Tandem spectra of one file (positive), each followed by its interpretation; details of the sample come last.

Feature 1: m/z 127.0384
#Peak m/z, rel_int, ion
51.023, 0.055, C4H3+ (C2H4O3 lost)
53.038, 0.410, C4H5+ (C2H2O3 lost)
55.017, 0.556, C3H3O+ (C3H4O2 lost)
55.054, 0.059, C4H7+ (C2O3 lost)
57.033, 0.074, C3H5O+ (C3H2O2 lost)
62.929, 0.186, 
71.049, 0.185, C4H7O+ (C2O2 lost)
77.038, 0.167, 
81.033, 0.250, C5H5O+ (CH2O2 lost)
81.069, 0.058, 
95.048, 0.462, 
97.007, 0.061, 
99.002, 0.110, 
99.043, 0.094, C5H7O2+ (CO lost)
105.044, 0.176, 
109.028, 0.161, C6H5O2+ (H2O lost)
113.018, 0.160, 
127.038, 1.000, C6H7O3+ precursor
Assignment: Composition C6H7O3+; not identified further. Eluted at 396 s.

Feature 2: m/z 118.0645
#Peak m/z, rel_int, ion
65.038, 0.032, C5H5+ (C3H3N lost)
72.080, 0.019, 
91.053, 0.780, C7H7+ (HCN lost)
118.064, 1.000, 
Assignment: Composition C8H8N+; not identified further. Likely class: Indoles and derivatives. Possibly formed in the source. Eluted at 396 s.

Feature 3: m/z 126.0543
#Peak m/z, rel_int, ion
53.038, 0.180, C4H5+ (C2H3NO2 lost)
55.054, 0.064, C4H7+ (C2HNO2 lost)
56.049, 0.096, C3H6N+ (C3H2O2 lost)
56.964, 0.039, 
68.049, 0.064, C4H6N+ (C2H2O2 lost)
69.057, 0.069, 
70.065, 0.130, C4H8N+ (C2O2 lost)
76.030, 0.049, 
80.049, 1.000, C5H6N+ (CH2O2 lost)
81.033, 0.072, C5H5O+ (CH3NO lost)
82.064, 0.038, 
83.072, 0.106, 
84.044, 0.106, C4H6NO+ (C2H2O lost)
84.080, 0.039, 
84.959, 0.047, 
98.059, 0.138, C5H8NO+ (CO lost)
108.043, 0.236, C6H6NO+ (H2O lost)
126.054, 0.382, C6H8NO2+ precursor
Assignment: Likely formula C6H7NO2 ([M+H]+, ion C6H8NO2+). Eluted at 397 s.
Candidates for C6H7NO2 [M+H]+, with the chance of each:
4-Aminocatechol, Nc1ccc(O)c(O)c1 (0.11)
4-iminocyclohexa-1,5-diene-1,3-diol, N=C1C=CC(O)=CC1O (0.04)
3-aminobenzene-1,2-diol, Nc1cccc(O)c1O (0.03)
not listed (0.82)

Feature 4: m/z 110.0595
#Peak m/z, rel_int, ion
53.038, 0.044, C4H5+ (C2H3NO lost)
54.033, 0.052, C3H4N+ (C3H4O lost)
55.017, 0.048, C3H3O+ (C3H5N lost)
55.029, 0.039, 
55.054, 0.113, C4H7+ (C2HNO lost)
56.049, 0.041, C3H6N+ (C3H2O lost)
59.930, 0.048, 
65.038, 0.228, C5H5+ (CH3NO lost)
67.041, 0.305, 
67.054, 0.039, C5H7+ (HNCO lost)
68.049, 0.045, C4H6N+ (C2H2O lost)
80.049, 0.091, C5H6N+ (CH2O lost)
82.064, 0.419, C5H8N+ (CO lost)
83.060, 0.034, 
92.049, 0.088, C6H6N+ (H2O lost)
95.036, 0.033, 
96.044, 0.061, C5H6NO+ (CH2 lost)
110.059, 1.000, C6H8NO+ precursor
Assignment: Likely formula C6H7NO ([M+H]+, ion C6H8NO+). Eluted at 397 s.

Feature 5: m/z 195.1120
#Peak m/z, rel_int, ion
56.964, 0.100, 
57.069, 0.025, 
67.054, 0.022, 
70.065, 1.000, C4H8N+ (C6H7NO2 lost)
81.069, 0.025, 
82.064, 0.295, C5H8N+ (C5H7NO2 lost)
84.959, 0.027, 
104.907, 0.027, 
116.070, 0.148, C5H10NO2+ (C5H5N lost)
132.902, 0.105, 
134.096, 0.126, C9H12N+ (CH3NO2 lost)
141.069, 0.022, 
169.034, 0.023, 
183.049, 0.026, 
Assignment: Composition C10H15N2O2+; not identified further. Likely class: Carboxylic acids and derivatives. Eluted at 399 s.
Candidates, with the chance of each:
2-amino-5-pyridin-1-ium-1-ylpentanoic acid, NC(CCC[n+]1ccccc1)C(=O)O as [M]+ (0.08)
O=C1C2CCCN2C(=O)C2CCCN12 as [M+H]+ (0.05)
not listed (0.87)

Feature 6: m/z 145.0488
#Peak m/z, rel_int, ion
53.038, 0.379, C4H5+ (C2H4O4 lost)
55.017, 0.311, C3H3O+ (C3H6O3 lost)
56.964, 0.477, 
57.033, 0.190, C3H5O+ (C3H4O3 lost)
71.012, 0.077, C3H3O2+ (C3H6O2 lost)
71.049, 0.529, C4H7O+ (C2H2O3 lost)
81.033, 0.177, C5H5O+ (CH2O2 + H2O lost)
83.012, 0.288, C4H3O2+ (C2H6O2 lost)
84.959, 0.816, 
85.028, 0.147, C4H5O2+ (C2H4O2 lost)
91.054, 0.082, 
99.043, 1.000, C5H7O2+ (CH2O2 lost)
102.969, 0.135, 
117.069, 0.134, 
118.072, 0.127, 
127.038, 0.166, C6H7O3+ (H2O lost)
130.981, 0.114, 
145.049, 0.076, C6H9O4+ precursor
Assignment: Composition C6H9O4+; not identified further. Possibly formed in the source. Eluted at 399 s.

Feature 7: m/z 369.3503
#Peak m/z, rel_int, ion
57.069, 0.242, C4H9+
69.069, 0.290, C5H9+
71.085, 0.214, C5H11+
81.069, 0.487, C6H9+
83.085, 0.274, C6H11+
95.085, 0.642, C7H11+
97.100, 0.215, C7H13+
107.084, 0.257, C8H11+
109.100, 0.612, C8H13+
121.100, 0.233, C9H13+
123.116, 0.219, C9H15+
133.100, 0.291, C10H13+
135.116, 0.517, C10H15+
147.116, 0.872, C11H15+
149.131, 0.261, C11H17+
161.131, 0.585, C12H17+
175.147, 0.278, C13H19+ (C14H26 lost)
369.350, 1.000, C27H45+ precursor
Assignment: Composition C27H45+; not identified further. Likely class: Steroids and steroid derivatives. Eluted at 400 s.

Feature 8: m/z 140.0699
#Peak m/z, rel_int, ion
53.038, 0.081, C4H5+ (C3H5NO2 lost)
56.964, 0.104, 
62.929, 0.069, 
67.054, 0.115, C5H7+ (C2H3NO2 lost)
68.049, 0.091, C4H6N+ (C3H4O2 lost)
70.064, 0.087, C4H8N+ (C3H2O2 lost)
80.049, 0.186, C5H6N+ (C2H4O2 lost)
94.064, 1.000, C6H8N+ (CH2O2 lost)
95.048, 0.062, C6H7O+ (CH3NO lost)
96.044, 0.058, C5H6NO+ (C2H4O lost)
98.059, 0.062, C5H8NO+ (C2H2O lost)
108.043, 0.166, C6H6NO+ (CH4O lost)
112.038, 0.066, C5H6NO2+ (C2H4 lost)
112.075, 0.113, C6H10NO+ (CO lost)
113.038, 0.082, 
122.059, 0.285, C7H8NO+ (H2O lost)
138.054, 0.155, 
140.070, 0.307, C7H10NO2+ precursor
Assignment: Composition C7H10NO2+; not identified further. Eluted at 400 s.

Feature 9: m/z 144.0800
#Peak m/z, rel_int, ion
55.054, 0.014, C4H7+ (C6H3N lost)
56.049, 0.021, C3H6N+ (C7H4 lost)
69.069, 0.024, 
70.065, 0.042, 
84.044, 0.017, 
88.039, 0.027, 
91.053, 0.050, C7H7+ (C3H3N lost)
95.048, 0.014, 
98.059, 0.061, 
98.096, 0.047, 
103.054, 0.020, C8H7+ (C2H3N lost)
115.053, 0.117, C9H7+ (CH3N lost)
116.049, 0.027, C8H6N+ (C2H4 lost)
116.061, 0.016, 
117.057, 0.045, C8H7N+•
117.069, 0.211, C9H9+ (HCN lost)
128.049, 0.018, C9H6N+ (CH4 lost)
144.080, 1.000, C10H10N+ precursor
Assignment: Composition C10H10N+; not identified further. Eluted at 400 s.

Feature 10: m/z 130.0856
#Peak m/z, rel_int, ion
55.054, 0.229, C4H7+ (C2H5NO2 lost)
56.049, 0.224, C3H6N+ (C3H6O2 lost)
57.069, 0.036, 
67.054, 0.041, C5H7+ (CH5NO2 lost)
70.064, 0.057, C4H8N+ (C2H4O2 lost)
72.080, 0.094, C4H10N+ (C2H2O2 lost)
77.038, 0.063, C6H5+ (2 H2O + NH3 lost)
82.064, 0.043, C5H8N+ (CH4O2 lost)
84.044, 0.332, C4H6NO+ (C2H6O lost)
84.080, 1.000, C5H10N+ (CH2O2 lost)
95.048, 0.117, C6H7O+ (H2O + NH3 lost)
102.091, 0.044, C5H12NO+ (CO lost)
103.053, 0.295, 
105.044, 0.045, 
111.984, 0.030, 
112.075, 0.024, 
128.049, 0.034, 
130.085, 0.098, C6H12NO2+ precursor
Assignment: Composition C6H12NO2+; not identified further. Eluted at 402 s.

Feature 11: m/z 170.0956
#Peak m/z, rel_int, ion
55.934, 0.046, 
56.964, 0.045, 
65.038, 0.046, C5H5+ (C7H7N lost)
70.065, 0.039, 
92.049, 0.383, C6H6N+ (C6H6 lost)
93.057, 0.604, C6H7N+•
96.044, 0.040, 
96.080, 0.029, 
98.060, 0.040, 
101.949, 0.064, 
110.059, 0.049, 
115.053, 1.000, C9H7+ (C3H5N lost)
124.075, 0.088, 
142.064, 0.449, C10H8N+ (C2H4 lost)
142.085, 0.048, 
152.070, 0.049, 
153.069, 0.049, C12H9+ (NH3 lost)
170.096, 0.838, C12H12N+ precursor
Assignment: Composition C12H12N+; not identified further. Eluted at 402 s.

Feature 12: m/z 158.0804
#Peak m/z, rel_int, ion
55.054, 0.130, C4H7+ (C3H5NO3 lost)
56.049, 0.308, C3H6N+ (C4H6O3 lost)
56.964, 0.196, 
58.065, 0.137, C3H8N+ (C4H4O3 lost)
68.049, 0.139, C4H6N+ (C3H6O3 lost)
70.065, 0.307, C4H8N+ (C3H4O3 lost)
84.044, 0.295, C4H6NO+ (C3H6O2 lost)
84.080, 0.200, C5H10N+ (C2H2O3 lost)
84.959, 0.288, 
86.059, 0.115, C4H8NO+ (C3H4O2 lost)
98.059, 0.480, C5H8NO+ (C2H4O2 lost)
100.075, 0.143, C5H10NO+ (C2H2O2 lost)
112.075, 0.434, C6H10NO+ (CH2O2 lost)
112.111, 0.118, 
129.985, 0.135, 
130.064, 0.404, 
143.072, 0.165, 
158.080, 1.000, C7H12NO3+ precursor
Assignment: Composition C7H12NO3+; not identified further. Eluted at 403 s.

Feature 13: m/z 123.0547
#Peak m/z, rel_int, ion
53.038, 0.088, C4H5+ (C2H2N2O lost)
55.054, 0.021, 
67.054, 0.053, 
72.936, 0.031, 
78.033, 0.020, C5H4N+ (CH3NO lost)
79.054, 0.024, 
80.049, 0.896, C5H6N+ (HNCO lost)
81.069, 0.037, 
90.947, 0.020, 
95.048, 0.043, 
95.085, 0.019, 
96.044, 0.282, C5H6NO+ (HCN lost)
106.028, 0.029, C6H4NO+ (NH3 lost)
123.054, 1.000, C6H7N2O+ precursor
Assignment: Nicotinamide, C6H6N2O, [M+H]+, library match (level 2). SMILES c1ncccc1C(N)=O. Class: Pyridines and derivatives. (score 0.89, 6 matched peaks). Eluted at 403 s.

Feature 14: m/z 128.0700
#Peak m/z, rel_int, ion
53.038, 0.024, 
54.033, 0.028, 
55.017, 0.020, 
55.041, 0.027, 
55.054, 0.126, C4H7+ (C2H3NO2 lost)
57.044, 0.030, 
67.041, 0.047, 
68.049, 0.033, 
70.064, 1.000, C4H8N+ (C2H2O2 lost)
80.049, 0.031, 
82.064, 0.363, C5H8N+ (CH2O2 lost)
83.072, 0.048, 
86.059, 0.023, 
100.075, 0.719, C5H10NO+ (CO lost)
110.059, 0.049, C6H8NO+ (H2O lost)
128.070, 0.249, C6H10NO2+ precursor
Assignment: Composition C6H10NO2+; not identified further. Eluted at 404 s.

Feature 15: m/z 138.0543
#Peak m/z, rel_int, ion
56.049, 0.089, C3H6N+ (C4H2O2 lost)
65.038, 0.244, C5H5+ (C2H3NO2 lost)
67.054, 0.109, C5H7+ (C2HNO2 lost)
68.049, 0.078, C4H6N+ (C3H2O2 lost)
80.049, 0.173, C5H6N+ (C2H2O2 lost)
82.064, 0.222, C5H8N+ (C2O2 lost)
87.955, 0.074, 
92.049, 0.188, C6H6N+ (CH2O2 lost)
93.057, 0.088, C6H7N+•
94.028, 0.528, C5H4NO+ (C2H4O lost)
94.064, 0.315, C6H8N+ (CO2 lost)
96.044, 0.234, C5H6NO+ (C2H2O lost)
101.949, 0.116, 
110.059, 0.727, C6H8NO+ (CO lost)
110.069, 0.098, 
120.044, 0.300, C7H6NO+ (H2O lost)
126.054, 0.085, 
138.054, 1.000, C7H8NO2+ precursor
Assignment: Composition C7H8NO2+; not identified further. Eluted at 405 s.

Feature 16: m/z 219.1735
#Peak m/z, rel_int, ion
55.054, 0.097, C4H7+ (C11H16O lost)
56.964, 0.204, 
79.053, 0.099, C6H7+ (C9H16O lost)
81.069, 0.095, C6H9+ (C9H14O lost)
84.959, 0.204, 
93.069, 0.153, C7H9+ (C8H14O lost)
95.048, 0.121, C6H7O+ (C9H16 lost)
95.085, 0.082, C7H11+ (C8H12O lost)
107.085, 0.106, C8H11+ (C7H12O lost)
119.085, 0.064, C9H11+ (C6H12O lost)
121.100, 0.129, C9H13+ (C6H10O lost)
133.100, 0.074, C10H13+ (C5H10O lost)
135.116, 0.074, C10H15+ (C5H8O lost)
175.001, 0.063, 
177.006, 0.065, 
203.142, 0.462, C14H19O+ (CH4 lost)
205.011, 0.074, 
219.173, 1.000, C15H23O+ precursor
Assignment: Composition C15H23O+; not identified further. Eluted at 406 s.
Candidates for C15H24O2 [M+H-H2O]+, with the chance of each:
3,5-Di-tert-butyl-4-hydroxybenzyl alcohol, CC(C)(C)c1cc(CO)cc(C(C)(C)C)c1O (0.28)
not listed (0.72)

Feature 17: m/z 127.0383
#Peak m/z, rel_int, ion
53.038, 0.407, C4H5+ (C2H2O3 lost)
55.017, 0.514, C3H3O+ (C3H4O2 lost)
55.054, 0.053, C4H7+ (C2O3 lost)
57.033, 0.083, C3H5O+ (C3H2O2 lost)
62.929, 0.244, 
69.033, 0.038, C4H5O+ (C2H2O2 lost)
71.049, 0.164, C4H7O+ (C2O2 lost)
81.033, 0.248, C5H5O+ (CH2O2 lost)
81.069, 0.069, 
85.050, 0.031, 
95.048, 0.037, 
97.007, 0.105, 
99.002, 0.104, 
99.043, 0.083, C5H7O2+ (CO lost)
109.028, 0.164, C6H5O2+ (H2O lost)
111.022, 0.059, 
113.018, 0.164, 
127.038, 1.000, C6H7O3+ precursor
Assignment: Composition C6H7O3+; not identified further. Eluted at 406 s.

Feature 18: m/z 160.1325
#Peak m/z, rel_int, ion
55.017, 0.308, C3H3O+ (C5H15NO lost)
55.054, 1.000, C4H7+ (C4H11NO2 lost)
57.069, 0.093, C4H9+ from *CC(C)C
59.049, 0.056, C3H7O+ (C5H11NO lost)
68.049, 0.082, C4H6N+ (C4H12O2 lost)
69.033, 0.051, C4H5O+ (C4H13NO lost)
69.069, 0.142, C5H9+ (C3H9NO2 lost)
79.054, 0.051, C6H7+ (C2H11NO2 lost)
81.069, 0.039, C6H9+ (C2H9NO2 lost)
82.065, 0.047, C5H8N+ (C3H10O2 lost)
83.085, 0.421, C6H11+ (C2H7NO2 lost)
97.100, 0.438, C7H13+ (CH5NO2 lost)
107.085, 0.083, C8H11+ (2 H2O + NH3 lost)
118.064, 0.062, 
124.111, 0.297, C8H14N+ (2 H2O lost)
125.095, 0.167, C8H13O+ (H2O + NH3 lost)
142.122, 0.506, C8H16NO+ (H2O lost)
143.106, 0.044, C8H15O2+ (NH3 lost)
Assignment: [M+H]+ of Pregabalin (C8H17NO2); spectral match. NCC(CC(=O)O)CC(C)C. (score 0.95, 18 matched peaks). Eluted at 407 s.

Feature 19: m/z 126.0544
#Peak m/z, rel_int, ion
53.038, 0.174, C4H5+ (C2H3NO2 lost)
55.017, 0.057, C3H3O+ (C3H5NO lost)
55.041, 0.045, 
55.054, 0.103, C4H7+ (C2HNO2 lost)
56.049, 0.122, C3H6N+ (C3H2O2 lost)
56.057, 0.029, 
56.964, 0.047, 
68.049, 0.058, C4H6N+ (C2H2O2 lost)
69.057, 0.058, 
70.065, 0.133, C4H8N+ (C2O2 lost)
80.049, 1.000, C5H6N+ (CH2O2 lost)
81.033, 0.066, C5H5O+ (CH3NO lost)
82.064, 0.051, C5H8N+ (CO2 lost)
83.072, 0.107, 
84.044, 0.111, C4H6NO+ (C2H2O lost)
98.059, 0.147, C5H8NO+ (CO lost)
108.044, 0.261, C6H6NO+ (H2O lost)
126.054, 0.440, C6H8NO2+ precursor
Assignment: Composition C6H8NO2+; not identified further. Eluted at 409 s.

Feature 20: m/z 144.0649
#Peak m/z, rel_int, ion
55.054, 0.371, C4H7+ (C2H3NO3 lost)
56.049, 0.407, C3H6N+ (C3H4O3 lost)
56.057, 0.157, 
69.069, 0.348, C5H9+ (CHNO3 lost)
70.064, 0.666, C4H8N+ (C2H2O3 lost)
84.044, 0.226, C4H6NO+ (C2H4O2 lost)
84.080, 0.101, 
88.039, 0.432, C3H6NO2+ (C3H4O lost)
91.053, 0.122, 
96.043, 0.137, C5H6NO+ (CH4O2 lost)
98.059, 1.000, C5H8NO+ (CH2O2 lost)
98.095, 0.661, 
115.053, 0.422, 
117.056, 0.108, 
117.069, 0.577, 
126.054, 0.191, C6H8NO2+ (H2O lost)
129.995, 0.167, 
144.065, 0.402, C6H10NO3+ precursor
Assignment: Composition C6H10NO3+; not identified further. Eluted at 409 s.

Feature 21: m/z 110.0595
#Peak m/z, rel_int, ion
53.038, 0.051, C4H5+ (C2H3NO lost)
54.034, 0.047, C3H4N+ (C3H4O lost)
55.018, 0.035, C3H3O+ (C3H5N lost)
55.029, 0.026, 
55.054, 0.115, C4H7+ (C2HNO lost)
56.049, 0.034, C3H6N+ (C3H2O lost)
59.930, 0.048, 
65.038, 0.198, C5H5+ (CH3NO lost)
67.041, 0.282, 
67.054, 0.044, C5H7+ (HNCO lost)
68.049, 0.032, C4H6N+ (C2H2O lost)
80.049, 0.108, C5H6N+ (CH2O lost)
82.065, 0.379, C5H8N+ (CO lost)
83.060, 0.030, 
92.049, 0.086, C6H6N+ (H2O lost)
95.036, 0.026, 
96.044, 0.055, C5H6NO+ (CH2 lost)
110.060, 1.000, C6H8NO+ precursor
Assignment: Composition C6H8NO+; not identified further. Possibly formed in the source. Eluted at 409 s.

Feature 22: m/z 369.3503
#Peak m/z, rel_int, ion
57.070, 0.249, C4H9+
69.070, 0.263, C5H9+
81.069, 0.461, C6H9+
83.085, 0.229, C6H11+
95.085, 0.580, C7H11+
97.101, 0.211, C7H13+
107.085, 0.214, C8H11+
109.101, 0.551, C8H13+
121.101, 0.234, C9H13+
123.116, 0.243, C9H15+
133.101, 0.264, C10H13+
135.116, 0.492, C10H15+
147.116, 0.807, C11H15+
149.132, 0.278, C11H17+
161.132, 0.618, C12H17+
175.147, 0.264, C13H19+ (C14H26 lost)
215.179, 0.199, C16H23+ (C11H22 lost)
369.350, 1.000, C27H45+ precursor
Assignment: Composition C27H45+; not identified further. Likely class: Steroids and steroid derivatives. Eluted at 411 s.
Candidates, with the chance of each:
Cholestan-3-One, CC(C)CCCC(C)C1CCC2C3CCC4CC(=O)CCC4(C)C3CCC12C as [M+H-H2O]+ (0.18)
5-beta-cholestan-3-beta,6-beta-diol, CC(C)CCCC(C)C1CCC2C3CC(O)C4CC(O)CCC4(C)C3CCC12C as [M+H-2H2O]+ (0.07)
5beta-cholestane-3alpha,7alpha-diol, CC(C)CCCC(C)C1CCC2C3C(O)CC4CC(O)CCC4(C)C3CCC12C as [M+H-2H2O]+ (0.06)
5alpha-Hydroxycholesterol, CC(C)CCCC(C)C1CCC2C3CCC4(O)CC(O)CCC4(C)C3CCC12C as [M+H-2H2O]+ (0.06)
CC(C)CCCC(C)C1CCC2C3CCC4CC(O)CC(O)C4(C)C3CCC12C as [M+H-2H2O]+ (0.05)
not listed (0.58)

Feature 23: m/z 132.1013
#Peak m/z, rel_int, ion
55.934, 0.091, 
55.945, 0.098, 
56.049, 0.024, 
58.065, 0.032, 
69.069, 0.146, C5H9+ (CH5NO2 lost)
77.038, 0.023, 
86.005, 0.071, 
86.059, 0.031, 
86.096, 1.000, C5H12N+ (CH2O2 lost)
91.053, 0.030, 
95.048, 0.044, 
103.910, 0.025, 
104.049, 0.076, 
105.069, 0.044, 
115.053, 0.057, 
117.056, 0.237, 
117.945, 0.028, 
130.064, 0.095, 
Assignment: Composition C6H14NO2+; not identified further. Possibly formed in the source. Eluted at 412 s.

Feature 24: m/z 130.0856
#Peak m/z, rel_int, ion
55.054, 0.229, C4H7+ (C2H5NO2 lost)
56.049, 0.207, C3H6N+ (C3H6O2 lost)
57.069, 0.040, C4H9+ (C2H3NO2 lost)
67.054, 0.039, 
70.065, 0.056, C4H8N+ (C2H4O2 lost)
72.080, 0.078, C4H10N+ (C2H2O2 lost)
82.064, 0.044, C5H8N+ (CH4O2 lost)
84.044, 0.315, C4H6NO+ (C2H6O lost)
84.080, 1.000, C5H10N+ (CH2O2 lost)
95.048, 0.044, C6H7O+ (H2O + NH3 lost)
102.090, 0.042, C5H12NO+ (CO lost)
103.053, 0.096, 
111.984, 0.024, 
112.075, 0.027, 
115.053, 0.024, 
130.085, 0.099, C6H12NO2+ precursor
Assignment: Composition C6H12NO2+; not identified further. Eluted at 413 s.

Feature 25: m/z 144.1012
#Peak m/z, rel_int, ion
55.054, 0.237, C4H7+ (C3H7NO2 lost)
56.049, 0.421, C3H6N+ (C4H8O2 lost)
69.069, 0.431, C5H9+ (C2H5NO2 lost)
70.065, 0.725, C4H8N+ (C3H6O2 lost)
80.049, 0.099, C5H6N+ (C2H8O2 lost)
84.044, 0.268, C4H6NO+ (C3H8O lost)
84.080, 0.177, C5H10N+ (C2H4O2 lost)
88.039, 0.497, C3H6NO2+ (C4H8 lost)
91.053, 0.100, C7H7+ (2 H2O + NH3 lost)
96.044, 0.168, C5H6NO+ (C2H8O lost)
98.059, 1.000, C5H8NO+ (C2H6O lost)
98.096, 0.741, C6H12N+ (CH2O2 lost)
115.053, 0.240, 
116.106, 0.108, C6H14NO+ (CO lost)
117.069, 0.353, 
126.054, 0.213, 
129.995, 0.161, 
144.101, 0.248, C7H14NO2+ precursor
Assignment: Composition C7H14NO2+; not identified further. Eluted at 413 s.

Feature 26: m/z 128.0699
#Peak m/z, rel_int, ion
53.038, 0.025, 
54.033, 0.026, 
55.017, 0.024, 
55.041, 0.022, 
55.054, 0.112, C4H7+ (C2H3NO2 lost)
57.044, 0.030, 
65.038, 0.021, 
67.041, 0.048, 
68.049, 0.036, 
70.065, 1.000, C4H8N+ (C2H2O2 lost)
80.049, 0.032, 
82.064, 0.345, C5H8N+ (CH2O2 lost)
83.072, 0.053, 
100.075, 0.705, C5H10NO+ (CO lost)
110.059, 0.044, C6H8NO+ (H2O lost)
128.070, 0.233, C6H10NO2+ precursor
Assignment: Composition C6H10NO2+; not identified further. Eluted at 415 s.

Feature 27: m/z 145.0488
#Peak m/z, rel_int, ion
53.038, 0.398, C4H5+ (C2H4O4 lost)
55.017, 0.317, C3H3O+ (C3H6O3 lost)
56.964, 0.495, 
57.033, 0.195, C3H5O+ (C3H4O3 lost)
69.033, 0.081, C4H5O+ (C2H4O3 lost)
71.012, 0.078, C3H3O2+ (C3H6O2 lost)
71.048, 0.554, C4H7O+ (C2H2O3 lost)
81.033, 0.181, C5H5O+ (CH2O2 + H2O lost)
83.012, 0.288, C4H3O2+ (C2H6O2 lost)
84.959, 0.865, 
85.028, 0.167, C4H5O2+ (C2H4O2 lost)
99.043, 1.000, C5H7O2+ (CH2O2 lost)
101.023, 0.068, C4H5O3+ (C2H4O lost)
102.969, 0.150, 
117.069, 0.079, 
127.038, 0.141, C6H7O3+ (H2O lost)
130.981, 0.131, 
145.049, 0.070, C6H9O4+ precursor
Assignment: Composition C6H9O4+; not identified further. Eluted at 416 s.

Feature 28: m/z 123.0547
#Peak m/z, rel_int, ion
53.038, 0.082, C4H5+ (C2H2N2O lost)
67.054, 0.049, 
72.936, 0.031, 
78.033, 0.061, C5H4N+ (CH3NO lost)
79.053, 0.022, 
80.049, 0.885, C5H6N+ (HNCO lost)
81.069, 0.031, 
95.048, 0.038, 
95.085, 0.019, 
96.044, 0.236, C5H6NO+ (HCN lost)
106.028, 0.032, C6H4NO+ (NH3 lost)
123.054, 1.000, C6H7N2O+ precursor
Assignment: Putatively Nicotinamide (C6H6N2O, [M+H]+): NC(=O)c1cccnc1. Compound class: Organoheterocyclic compounds / Pyridines and derivatives. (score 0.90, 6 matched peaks). Eluted at 416 s.

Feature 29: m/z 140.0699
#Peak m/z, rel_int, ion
53.038, 0.071, C4H5+ (C3H5NO2 lost)
55.017, 0.056, C3H3O+ (C4H7NO lost)
56.049, 0.057, C3H6N+ (C4H4O2 lost)
56.964, 0.101, 
62.928, 0.057, 
67.054, 0.167, C5H7+ (C2H3NO2 lost)
68.049, 0.083, C4H6N+ (C3H4O2 lost)
70.065, 0.077, C4H8N+ (C3H2O2 lost)
80.049, 0.203, C5H6N+ (C2H4O2 lost)
94.064, 1.000, C6H8N+ (CH2O2 lost)
96.044, 0.077, C5H6NO+ (C2H4O lost)
98.059, 0.096, C5H8NO+ (C2H2O lost)
108.043, 0.196, C6H6NO+ (CH4O lost)
112.039, 0.080, C5H6NO2+ (C2H4 lost)
112.075, 0.108, C6H10NO+ (CO lost)
122.059, 0.308, C7H8NO+ (H2O lost)
138.054, 0.173, 
140.070, 0.298, C7H10NO2+ precursor
Assignment: Composition C7H10NO2+; not identified further. Eluted at 416 s.
Candidates, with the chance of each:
deferiprone, Cc1c(O)c(=O)ccn1C as [M+H]+ (0.07)
5-(hydroxymethyl)-1-methylpyrrole-2-carbaldehyde, Cn1c(C=O)ccc1CO as [M+H]+ (0.06)
1,4-dimethylpyridin-1-ium-2,3-diol, Cc1cc[n+](C)c(O)c1O as [M+H]+ (0.03)
not listed (0.84)

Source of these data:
Organism: Homo sapiens
Instrument: Orbitrap Fusion Lumos
Preparation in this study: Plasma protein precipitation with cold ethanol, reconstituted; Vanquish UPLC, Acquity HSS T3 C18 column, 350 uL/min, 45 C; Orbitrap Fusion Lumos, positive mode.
This injection: extract: cold ethanol protein precipitation; group: suite 1 material A; method: C18 HSS T3, positive mode; material: plasma (NIST RM 8231 suite)
Project: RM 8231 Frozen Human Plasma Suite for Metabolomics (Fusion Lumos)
